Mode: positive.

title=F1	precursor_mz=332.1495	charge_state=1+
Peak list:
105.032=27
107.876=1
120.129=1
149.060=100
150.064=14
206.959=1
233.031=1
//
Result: Fragments: 149.060 C9H9O2+, 105.032 C7H5O+. Diethylene glycol dibenzoate, O=C(OCCOCCOC(=O)c1ccccc1)c1ccccc1; C18H18O5, [M+NH4]+. No standard was run. Elutes at 32 s.
Chance of each structure for C18H18O5 [M+NH4]+: Diethylene glycol dibenzoate, O=C(OCCOCCOC(=O)c1ccccc1)c1ccccc1: 0.97 | other: 0.03

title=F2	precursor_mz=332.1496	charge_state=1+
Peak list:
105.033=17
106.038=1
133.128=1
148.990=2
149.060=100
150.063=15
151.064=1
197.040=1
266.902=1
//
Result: Diethylene glycol dibenzoate, O=C(OCCOCCOC(=O)c1ccccc1)c1ccccc1; C18H18O5, [M+NH4]+. No standard was run. Elutes at 64 s.
Chance of each structure for C18H18O5 [M+NH4]+: Diethylene glycol dibenzoate, O=C(OCCOCCOC(=O)c1ccccc1)c1ccccc1: 0.97 | other: 0.03

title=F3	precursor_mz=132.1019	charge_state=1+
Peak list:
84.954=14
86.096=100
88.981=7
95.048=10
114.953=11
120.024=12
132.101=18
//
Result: Likely formula C6H13NO2 ([M+H]+, ion C6H14NO2+). Likely class: Carboxylic acids and derivatives. Elutes at 79 s.
Chance of each structure for C6H13NO2 [M+H]+: Isoleucine, CCC(C)C(N)C(=O)O: 0.13 | Leucine, CC(C)CC(N)C(=O)O: 0.05 | other: 0.82

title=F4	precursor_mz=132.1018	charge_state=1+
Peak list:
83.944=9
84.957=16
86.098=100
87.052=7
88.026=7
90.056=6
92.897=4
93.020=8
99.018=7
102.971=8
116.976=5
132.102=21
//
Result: Likely formula C6H13NO2 ([M+H]+, ion C6H14NO2+). Elutes at 114 s.
Chance of each structure for C6H13NO2 [M+H]+: Leucine, CC(C)CC(N)C(=O)O: 0.47 | Isoleucine, CCC(C)C(N)C(=O)O: 0.08 | other: 0.45

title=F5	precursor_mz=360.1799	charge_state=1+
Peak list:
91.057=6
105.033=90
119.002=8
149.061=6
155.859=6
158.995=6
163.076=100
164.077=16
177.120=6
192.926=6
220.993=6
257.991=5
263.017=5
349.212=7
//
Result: Peaks explained: 163.076 C10H11O2+, 149.061 C9H9O2+, 105.033 C7H5O+. Ion formula C20H26NO5+; adduct and structure open. Elutes at 187 s.

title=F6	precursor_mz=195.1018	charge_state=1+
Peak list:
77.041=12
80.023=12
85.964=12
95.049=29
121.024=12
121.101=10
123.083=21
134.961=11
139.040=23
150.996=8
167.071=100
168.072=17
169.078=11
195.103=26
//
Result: Likely formula C11H14O3 ([M+H]+, ion C11H15O3+). Elutes at 274 s.
Chance of each structure for C11H14O3 [M+H]+: Ethyl 4-ethoxybenzoate, CCOC(=O)c1ccc(OCC)cc1: 0.14 | Butyl paraben, CCCCOC(=O)c1ccc(O)cc1: 0.06 | other: 0.80

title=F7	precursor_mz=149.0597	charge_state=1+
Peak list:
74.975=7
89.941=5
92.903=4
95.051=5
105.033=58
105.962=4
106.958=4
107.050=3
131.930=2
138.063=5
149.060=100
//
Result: Main product ions: 107.050 C7H7O+, 105.033 C7H5O+. Ion formula C9H9O2+; adduct and structure open. May be an in-source fragment. Elutes at 293 s.

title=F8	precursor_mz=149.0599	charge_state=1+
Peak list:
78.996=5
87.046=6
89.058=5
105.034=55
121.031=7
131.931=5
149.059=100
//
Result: Likely formula C9H8O2 ([M+H]+, ion C9H9O2+). Elutes at 323 s.
Chance of each structure for C9H8O2 [M+H]+: Vinyl benzoate, C=COC(=O)c1ccccc1: 0.41 | 2,4-benzodioxepine, C1=c2ccccc2=COCO1: 0.04 | other: 0.55

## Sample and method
Instrument: maXis
Run type: blank
Dataset: CMI - UVA Fecal Metabolomics 10.11.2018
Keywords: CMI, GNPS, Fecal, Metabolomics
MassIVE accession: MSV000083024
